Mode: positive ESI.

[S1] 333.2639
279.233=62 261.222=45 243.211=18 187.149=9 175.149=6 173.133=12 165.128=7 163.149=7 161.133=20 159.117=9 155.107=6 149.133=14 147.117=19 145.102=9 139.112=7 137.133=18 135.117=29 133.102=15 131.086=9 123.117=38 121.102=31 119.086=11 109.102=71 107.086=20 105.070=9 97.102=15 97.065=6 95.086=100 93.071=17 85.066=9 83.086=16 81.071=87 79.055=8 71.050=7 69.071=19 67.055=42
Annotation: Ion C18H37O5+, likely [M+H]+ of C18H36O5; structure open. Class: Fatty Acyls. Eluted at 973 s.
Assigned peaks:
- 279.233: C18H31O2+
- 261.222: C18H29O+
- 243.211: C18H27+
- 175.149: C13H19+
- 173.133: C13H17+
- 165.128: C11H17O+
- 163.149: C12H19+
- 161.133: C12H17+
- 159.117: C12H15+
- 155.107: C9H15O2+
- 149.133: C11H17+
- 147.117: C11H15+
- 145.102: C11H13+
- 139.112: C9H15O+
- 137.133: C10H17+
- 135.117: C10H15+
- 133.102: C10H13+
- 131.086: C10H11+
- 123.117: C9H15+
- 121.102: C9H13+
- 119.086: C9H11+
- 109.102: C8H13+
- 107.086: C8H11+
- 105.070: C8H9+
- 97.102: C7H13+
- 97.065: C6H9O+
- 95.086: C7H11+
- 93.071: C7H9+
- 85.066: C5H9O+
- 83.086: C6H11+
- 81.071: C6H9+
- 79.055: C6H7+
- 71.050: C4H7O+
- 69.071: C5H9+
- 67.055: C5H7+
Candidates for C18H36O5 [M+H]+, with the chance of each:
- 0.05 CCCCCC(O)C(O)CC(O)CCCCCCCCC(=O)O (in silico)
- 0.04 9,10,13-trihydroxystearic acid, CCCCCC(O)CCC(O)C(O)CCCCCCCC(=O)O
- 0.03 9,12,13-trihydroxyoctadecanoic acid, CCCCCC(O)C(O)CCC(O)CCCCCCCC(=O)O (in silico)
- 0.88 not listed

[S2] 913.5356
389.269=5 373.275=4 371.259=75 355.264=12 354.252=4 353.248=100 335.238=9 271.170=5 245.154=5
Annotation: No annotation. Eluted at 974 s.

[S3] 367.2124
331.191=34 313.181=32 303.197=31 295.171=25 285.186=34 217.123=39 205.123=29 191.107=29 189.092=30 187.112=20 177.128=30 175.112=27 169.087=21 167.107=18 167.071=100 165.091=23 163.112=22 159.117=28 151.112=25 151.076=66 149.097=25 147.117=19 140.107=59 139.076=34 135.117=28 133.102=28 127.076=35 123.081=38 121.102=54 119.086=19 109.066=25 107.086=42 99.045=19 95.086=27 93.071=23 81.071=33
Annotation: Composition C20H31O6+; not identified further. Eluted at 974 s.
Assigned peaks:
- 331.191: C20H27O4+
- 313.181: C20H25O3+
- 303.197: C19H27O3+
- 295.171: C20H23O2+
- 285.186: C19H25O2+
- 217.123: C14H17O2+
- 205.123: C13H17O2+
- 191.107: C12H15O2+
- 189.092: C12H13O2+
- 187.112: C13H15O+
- 177.128: C12H17O+
- 175.112: C12H15O+
- 169.087: C9H13O3+
- 167.107: C10H15O2+
- 167.071: C9H11O3+
- 165.091: C10H13O2+
- 163.112: C11H15O+
- 159.117: C12H15+
- 151.112: C10H15O+
- 151.076: C9H11O2+
- 149.097: C10H13O+
- 147.117: C11H15+
- 139.076: C8H11O2+
- 135.117: C10H15+
- 133.102: C10H13+
- 127.076: C7H11O2+
- 123.081: C8H11O+
- 121.102: C9H13+
- 119.086: C9H11+
- 109.066: C7H9O+
- 107.086: C8H11+
- 99.045: C5H7O2+
- 95.086: C7H11+
- 93.071: C7H9+
- 81.071: C6H9+

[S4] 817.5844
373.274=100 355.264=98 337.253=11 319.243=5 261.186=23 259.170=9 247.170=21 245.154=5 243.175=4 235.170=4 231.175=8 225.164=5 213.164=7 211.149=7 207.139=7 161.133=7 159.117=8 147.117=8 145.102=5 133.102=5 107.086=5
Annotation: Composition C48H81O10+; not identified further. Class: Steroids and steroid derivatives. Eluted at 975 s.
Assigned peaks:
- 373.274: C24H37O3+
- 355.264: C24H35O2+
- 337.253: C24H33O+
- 319.243: C24H31+
- 261.186: C17H25O2+
- 259.170: C17H23O2+
- 247.170: C16H23O2+
- 245.154: C16H21O2+
- 243.175: C17H23O+
- 235.170: C15H23O2+
- 231.175: C16H23O+
- 225.164: C17H21+
- 213.164: C16H21+
- 211.149: C16H19+
- 207.139: C13H19O2+
- 161.133: C12H17+
- 159.117: C12H15+
- 147.117: C11H15+
- 145.102: C11H13+
- 133.102: C10H13+
- 107.086: C8H11+
Candidates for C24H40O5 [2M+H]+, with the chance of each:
- 0.30 cholic acid, CC(CCC(=O)O)C1CCC2C3C(O)CC4CC(O)CCC4(C)C3CC(O)C12C
- 0.70 not listed

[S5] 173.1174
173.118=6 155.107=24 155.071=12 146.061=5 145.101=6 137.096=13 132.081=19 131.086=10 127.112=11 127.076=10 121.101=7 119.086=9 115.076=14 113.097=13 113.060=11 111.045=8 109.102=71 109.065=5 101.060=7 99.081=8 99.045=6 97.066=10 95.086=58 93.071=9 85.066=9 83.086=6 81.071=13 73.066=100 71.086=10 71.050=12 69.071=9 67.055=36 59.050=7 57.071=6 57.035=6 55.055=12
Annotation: Composition C9H17O3+; not identified further. Eluted at 975 s.
Assigned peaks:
- 173.118: C9H17O3+ (precursor)
- 155.107: C9H15O2+
- 137.096: C9H13O+
- 127.112: C8H15O+
- 127.076: C7H11O2+
- 119.086: C9H11+
- 115.076: C6H11O2+
- 113.097: C7H13O+
- 113.060: C6H9O2+
- 111.045: C6H7O2+
- 109.102: C8H13+
- 109.065: C7H9O+
- 101.060: C5H9O2+
- 99.081: C6H11O+
- 99.045: C5H7O2+
- 97.066: C6H9O+
- 95.086: C7H11+
- 93.071: C7H9+
- 85.066: C5H9O+
- 83.086: C6H11+
- 81.071: C6H9+
- 73.066: C4H9O+
- 71.086: C5H11+
- 71.050: C4H7O+
- 69.071: C5H9+
- 67.055: C5H7+
- 59.050: C3H7O+
- 57.071: C4H9+
- 57.035: C3H5O+
- 55.055: C4H7+

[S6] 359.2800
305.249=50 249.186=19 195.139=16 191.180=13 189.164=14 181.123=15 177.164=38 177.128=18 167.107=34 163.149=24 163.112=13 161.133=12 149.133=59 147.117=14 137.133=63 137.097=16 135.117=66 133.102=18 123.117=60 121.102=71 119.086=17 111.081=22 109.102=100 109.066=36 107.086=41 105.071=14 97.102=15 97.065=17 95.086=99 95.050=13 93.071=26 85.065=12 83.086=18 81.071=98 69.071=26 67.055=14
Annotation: Level 3: related to the [M+H]+ ion of 11-deoxy Prostaglandin F1-beta, CCCCCC(O)C=CC1CCC(O)C1CCCCCCC(=O)O, with +H2O (+18.0106 Da). (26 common, 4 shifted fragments) That gives C20H39O5+. The formula is firmer than the structure. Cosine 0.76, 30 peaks. Eluted at 976 s.
Assigned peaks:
- 305.249: C20H33O2+
- 195.139: C12H19O2+
- 191.180: C14H23+
- 177.164: C13H21+
- 177.128: C12H17O+
- 163.149: C12H19+
- 161.133: C12H17+
- 149.133: C11H17+
- 147.117: C11H15+
- 137.133: C10H17+
- 137.097: C9H13O+
- 135.117: C10H15+
- 133.102: C10H13+
- 123.117: C9H15+
- 121.102: C9H13+
- 119.086: C9H11+
- 111.081: C7H11O+
- 109.102: C8H13+
- 109.066: C7H9O+
- 107.086: C8H11+
- 105.071: C8H9+
- 97.102: C7H13+
- 97.065: C6H9O+
- 95.086: C7H11+
- 93.071: C7H9+
- 85.065: C5H9O+
- 83.086: C6H11+
- 81.071: C6H9+
- 69.071: C5H9+
- 67.055: C5H7+

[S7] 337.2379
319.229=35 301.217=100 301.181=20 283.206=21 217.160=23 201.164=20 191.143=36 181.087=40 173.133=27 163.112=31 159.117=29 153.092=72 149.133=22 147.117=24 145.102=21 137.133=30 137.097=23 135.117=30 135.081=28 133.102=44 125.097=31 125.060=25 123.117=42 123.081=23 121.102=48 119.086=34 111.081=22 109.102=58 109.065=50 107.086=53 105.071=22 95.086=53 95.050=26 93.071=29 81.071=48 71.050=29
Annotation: Composition C20H33O4+; not identified further. Eluted at 976 s.
Assigned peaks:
- 319.229: C20H31O3+
- 301.217: C20H29O2+
- 283.206: C20H27O+
- 217.160: C15H21O+
- 201.164: C15H21+
- 191.143: C13H19O+
- 181.087: C10H13O3+
- 173.133: C13H17+
- 163.112: C11H15O+
- 159.117: C12H15+
- 153.092: C9H13O2+
- 149.133: C11H17+
- 147.117: C11H15+
- 145.102: C11H13+
- 137.133: C10H17+
- 137.097: C9H13O+
- 135.117: C10H15+
- 135.081: C9H11O+
- 133.102: C10H13+
- 125.097: C8H13O+
- 125.060: C7H9O2+
- 123.117: C9H15+
- 123.081: C8H11O+
- 121.102: C9H13+
- 119.086: C9H11+
- 111.081: C7H11O+
- 109.102: C8H13+
- 109.065: C7H9O+
- 107.086: C8H11+
- 105.071: C8H9+
- 95.086: C7H11+
- 95.050: C6H7O+
- 93.071: C7H9+
- 81.071: C6H9+
- 71.050: C4H7O+

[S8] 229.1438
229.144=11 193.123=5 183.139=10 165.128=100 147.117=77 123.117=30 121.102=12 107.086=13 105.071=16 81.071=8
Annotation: [M+H]+ of C12H20O4. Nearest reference: FA 12:2;O2; the fit is partial. Class: fatty acid. Eluted at 977 s.
Assigned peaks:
- 229.144: C12H21O4+ (precursor)
- 193.123: C12H17O2+
- 183.139: C11H19O2+
- 165.128: C11H17O+
- 147.117: C11H15+
- 123.117: C9H15+
- 121.102: C9H13+
- 107.086: C8H11+
- 105.071: C8H9+
- 81.071: C6H9+

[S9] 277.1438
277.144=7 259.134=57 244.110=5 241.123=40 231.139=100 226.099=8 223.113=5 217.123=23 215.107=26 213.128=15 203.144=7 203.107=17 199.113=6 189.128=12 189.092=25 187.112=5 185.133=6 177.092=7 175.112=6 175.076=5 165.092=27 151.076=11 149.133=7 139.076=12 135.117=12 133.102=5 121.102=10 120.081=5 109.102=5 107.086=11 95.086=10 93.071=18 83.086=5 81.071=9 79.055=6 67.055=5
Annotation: Composition C16H21O4+; not identified further. Eluted at 977 s.
Assigned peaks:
- 277.144: C16H21O4+ (precursor)
- 259.134: C16H19O3+
- 241.123: C16H17O2+
- 231.139: C15H19O2+
- 223.113: C16H15O+
- 217.123: C14H17O2+
- 215.107: C14H15O2+
- 213.128: C15H17O+
- 203.144: C14H19O+
- 203.107: C13H15O2+
- 199.113: C14H15O+
- 189.128: C13H17O+
- 189.092: C12H13O2+
- 187.112: C13H15O+
- 185.133: C14H17+
- 177.092: C11H13O2+
- 175.112: C12H15O+
- 175.076: C11H11O2+
- 165.092: C10H13O2+
- 151.076: C9H11O2+
- 149.133: C11H17+
- 139.076: C8H11O2+
- 135.117: C10H15+
- 133.102: C10H13+
- 121.102: C9H13+
- 109.102: C8H13+
- 107.086: C8H11+
- 95.086: C7H11+
- 93.071: C7H9+
- 83.086: C6H11+
- 81.071: C6H9+
- 79.055: C6H7+
- 67.055: C5H7+

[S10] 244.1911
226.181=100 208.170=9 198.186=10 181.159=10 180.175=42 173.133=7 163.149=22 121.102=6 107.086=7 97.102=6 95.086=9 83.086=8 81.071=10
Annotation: Ion C13H26NO3+, likely [M+H]+ of C13H25NO3; structure open. Class: Fatty Acyls. Eluted at 978 s.
Assigned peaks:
- 226.181: C13H24NO2+
- 208.170: C13H22NO+
- 198.186: C12H24NO+
- 181.159: C12H21O+
- 180.175: C12H22N+
- 173.133: C13H17+
- 163.149: C12H19+
- 121.102: C9H13+
- 107.086: C8H11+
- 97.102: C7H13+
- 95.086: C7H11+
- 83.086: C6H11+
- 81.071: C6H9+
Candidates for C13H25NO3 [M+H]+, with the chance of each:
- 0.21 13-amino-13-oxotridecanoic acid, NC(=O)CCCCCCCCCCCC(=O)O (in silico)
- 0.79 not listed

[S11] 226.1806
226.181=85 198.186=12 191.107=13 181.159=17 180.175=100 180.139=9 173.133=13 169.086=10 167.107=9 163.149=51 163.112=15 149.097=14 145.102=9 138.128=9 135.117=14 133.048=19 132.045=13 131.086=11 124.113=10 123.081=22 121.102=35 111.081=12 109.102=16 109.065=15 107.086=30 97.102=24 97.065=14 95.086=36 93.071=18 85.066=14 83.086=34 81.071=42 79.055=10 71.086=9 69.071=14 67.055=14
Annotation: Composition C13H24NO2+; not identified further. May be an in-source fragment of S10. Eluted at 979 s.
Assigned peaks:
- 226.181: C13H24NO2+ (precursor)
- 198.186: C12H24NO+
- 181.159: C12H21O+
- 180.175: C12H22N+
- 180.139: C11H18NO+
- 173.133: C13H17+
- 167.107: C10H15O2+
- 163.149: C12H19+
- 163.112: C11H15O+
- 149.097: C10H13O+
- 145.102: C11H13+
- 138.128: C9H16N+
- 135.117: C10H15+
- 131.086: C10H11+
- 124.113: C8H14N+
- 123.081: C8H11O+
- 121.102: C9H13+
- 111.081: C7H11O+
- 109.102: C8H13+
- 109.065: C7H9O+
- 107.086: C8H11+
- 97.102: C7H13+
- 97.065: C6H9O+
- 95.086: C7H11+
- 93.071: C7H9+
- 85.066: C5H9O+
- 83.086: C6H11+
- 81.071: C6H9+
- 79.055: C6H7+
- 71.086: C5H11+
- 69.071: C5H9+
- 67.055: C5H7+

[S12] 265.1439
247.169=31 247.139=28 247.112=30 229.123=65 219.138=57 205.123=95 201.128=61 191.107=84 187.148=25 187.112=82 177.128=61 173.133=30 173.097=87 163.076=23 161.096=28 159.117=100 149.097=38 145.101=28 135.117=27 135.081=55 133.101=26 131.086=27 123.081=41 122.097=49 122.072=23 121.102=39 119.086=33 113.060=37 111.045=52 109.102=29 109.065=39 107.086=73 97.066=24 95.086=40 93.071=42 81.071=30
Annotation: Composition C15H21O4+; not identified further. Eluted at 979 s.
Assigned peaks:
- 229.123: C15H17O2+
- 205.123: C13H17O2+
- 201.128: C14H17O+
- 191.107: C12H15O2+
- 187.112: C13H15O+
- 177.128: C12H17O+
- 173.133: C13H17+
- 173.097: C12H13O+
- 163.076: C10H11O2+
- 161.096: C11H13O+
- 159.117: C12H15+
- 149.097: C10H13O+
- 145.101: C11H13+
- 135.117: C10H15+
- 135.081: C9H11O+
- 133.101: C10H13+
- 131.086: C10H11+
- 123.081: C8H11O+
- 121.102: C9H13+
- 119.086: C9H11+
- 113.060: C6H9O2+
- 111.045: C6H7O2+
- 109.102: C8H13+
- 109.065: C7H9O+
- 107.086: C8H11+
- 97.066: C6H9O+
- 95.086: C7H11+
- 93.071: C7H9+
- 81.071: C6H9+

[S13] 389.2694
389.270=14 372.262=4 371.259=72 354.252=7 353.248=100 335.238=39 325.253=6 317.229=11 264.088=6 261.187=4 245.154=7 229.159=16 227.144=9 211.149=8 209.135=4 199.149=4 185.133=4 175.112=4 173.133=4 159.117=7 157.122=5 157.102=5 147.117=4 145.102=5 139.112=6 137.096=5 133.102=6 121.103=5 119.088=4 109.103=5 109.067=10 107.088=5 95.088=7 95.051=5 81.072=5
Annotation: Composition C24H37O4+; not identified further. Class: Steroids and steroid derivatives. Eluted at 980 s.
Assigned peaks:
- 389.270: C24H37O4+ (precursor)
- 371.259: C24H35O3+
- 353.248: C24H33O2+
- 335.238: C24H31O+
- 325.253: C23H33O+
- 317.229: C24H29+
- 261.187: C17H25O2+
- 245.154: C16H21O2+
- 229.159: C16H21O+
- 227.144: C16H19O+
- 211.149: C16H19+
- 199.149: C15H19+
- 185.133: C14H17+
- 175.112: C12H15O+
- 173.133: C13H17+
- 159.117: C12H15+
- 157.122: C9H17O2+
- 157.102: C12H13+
- 147.117: C11H15+
- 145.102: C11H13+
- 139.112: C9H15O+
- 137.096: C9H13O+
- 133.102: C10H13+

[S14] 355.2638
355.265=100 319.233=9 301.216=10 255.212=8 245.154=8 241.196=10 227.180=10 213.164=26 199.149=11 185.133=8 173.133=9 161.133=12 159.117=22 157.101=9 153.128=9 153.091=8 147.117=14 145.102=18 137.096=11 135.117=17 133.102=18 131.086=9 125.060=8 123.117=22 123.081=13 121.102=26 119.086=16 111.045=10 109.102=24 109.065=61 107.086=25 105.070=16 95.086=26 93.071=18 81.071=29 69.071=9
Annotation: Composition C24H35O2+; not identified further. Eluted at 980 s.
Assigned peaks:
- 355.265: C24H35O2+ (precursor)
- 255.212: C19H27+
- 245.154: C16H21O2+
- 241.196: C18H25+
- 227.180: C17H23+
- 213.164: C16H21+
- 199.149: C15H19+
- 185.133: C14H17+
- 173.133: C13H17+
- 161.133: C12H17+
- 159.117: C12H15+
- 157.101: C12H13+
- 153.128: C10H17O+
- 153.091: C9H13O2+
- 147.117: C11H15+
- 145.102: C11H13+
- 137.096: C9H13O+
- 135.117: C10H15+
- 133.102: C10H13+
- 131.086: C10H11+
- 125.060: C7H9O2+
- 123.117: C9H15+
- 123.081: C8H11O+
- 121.102: C9H13+
- 119.086: C9H11+
- 111.045: C6H7O2+
- 109.102: C8H13+
- 109.065: C7H9O+
- 107.086: C8H11+
- 105.070: C8H9+
- 95.086: C7H11+
- 93.071: C7H9+
- 81.071: C6H9+
- 69.071: C5H9+

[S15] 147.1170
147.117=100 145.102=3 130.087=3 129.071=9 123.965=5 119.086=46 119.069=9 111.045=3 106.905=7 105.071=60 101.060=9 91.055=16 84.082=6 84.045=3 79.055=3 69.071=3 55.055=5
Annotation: Composition C11H15+; not identified further. Eluted at 980 s.
Assigned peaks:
- 147.117: C11H15+ (precursor)
- 119.086: C9H11+
- 105.071: C8H9+
- 91.055: C7H7+
- 79.055: C6H7+
- 69.071: C5H9+
- 55.055: C4H7+

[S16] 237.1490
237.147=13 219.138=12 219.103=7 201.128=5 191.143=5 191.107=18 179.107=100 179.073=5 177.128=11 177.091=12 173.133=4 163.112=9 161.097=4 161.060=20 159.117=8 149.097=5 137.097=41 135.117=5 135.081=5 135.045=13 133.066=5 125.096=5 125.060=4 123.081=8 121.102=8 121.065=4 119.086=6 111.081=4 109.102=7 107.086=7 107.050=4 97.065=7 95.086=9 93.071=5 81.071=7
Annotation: Ion C14H21O3+, likely [M+H]+ of C14H20O3; structure open. Eluted at 980 s.
Assigned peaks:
- 201.128: C14H17O+
- 191.143: C13H19O+
- 191.107: C12H15O2+
- 179.107: C11H15O2+
- 177.128: C12H17O+
- 177.091: C11H13O2+
- 173.133: C13H17+
- 163.112: C11H15O+
- 161.097: C11H13O+
- 159.117: C12H15+
- 149.097: C10H13O+
- 137.097: C9H13O+
- 135.117: C10H15+
- 135.081: C9H11O+
- 135.045: C8H7O2+
- 133.066: C9H9O+
- 125.096: C8H13O+
- 125.060: C7H9O2+
- 123.081: C8H11O+
- 121.102: C9H13+
- 121.065: C8H9O+
- 119.086: C9H11+
- 111.081: C7H11O+
- 109.102: C8H13+
- 107.086: C8H11+
- 107.050: C7H7O+
- 97.065: C6H9O+
- 95.086: C7H11+
- 93.071: C7H9+
- 81.071: C6H9+

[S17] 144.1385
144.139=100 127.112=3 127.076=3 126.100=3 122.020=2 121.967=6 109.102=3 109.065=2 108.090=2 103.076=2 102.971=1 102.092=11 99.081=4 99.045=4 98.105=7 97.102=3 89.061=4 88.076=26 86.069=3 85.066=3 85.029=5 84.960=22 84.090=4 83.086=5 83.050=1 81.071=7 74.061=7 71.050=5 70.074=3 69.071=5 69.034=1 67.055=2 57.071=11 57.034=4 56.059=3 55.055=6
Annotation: Composition C8H18NO+; not identified further. Eluted at 980 s.
Assigned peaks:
- 144.139: C8H18NO+ (precursor)
- 127.112: C8H15O+
- 109.102: C8H13+
- 102.092: C5H12NO+
- 99.081: C6H11O+
- 97.102: C7H13+
- 88.076: C4H10NO+
- 85.066: C5H9O+
- 83.086: C6H11+
- 81.071: C6H9+
- 74.061: C3H8NO+
- 71.050: C4H7O+
- 69.071: C5H9+
- 69.034: C4H5O+
- 67.055: C5H7+
- 57.071: C4H9+
- 57.034: C3H5O+
- 55.055: C4H7+

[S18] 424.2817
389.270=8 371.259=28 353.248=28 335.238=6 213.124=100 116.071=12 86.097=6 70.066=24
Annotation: Ion C22H38N3O5+, likely [M+H]+ of C22H37N3O5; structure open. Class: Polypeptides. Eluted at 980 s.
Assigned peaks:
- 371.259: C22H33N3O2+•
- 353.248: C22H31N3O+•
- 213.124: C10H17N2O3+
- 116.071: C5H10NO2+
- 86.097: C5H12N+
- 70.066: C4H8N+

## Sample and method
Sample origin: Mus musculus
Acquired on: Q-Exactive
Study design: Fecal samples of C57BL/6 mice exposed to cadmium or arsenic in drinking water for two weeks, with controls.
Method: nanoLC Q-Exactive positive DDA
Time: 2 weeks exposure
Strain: C57BL/6
Material: feces
Medium: drinking water
Data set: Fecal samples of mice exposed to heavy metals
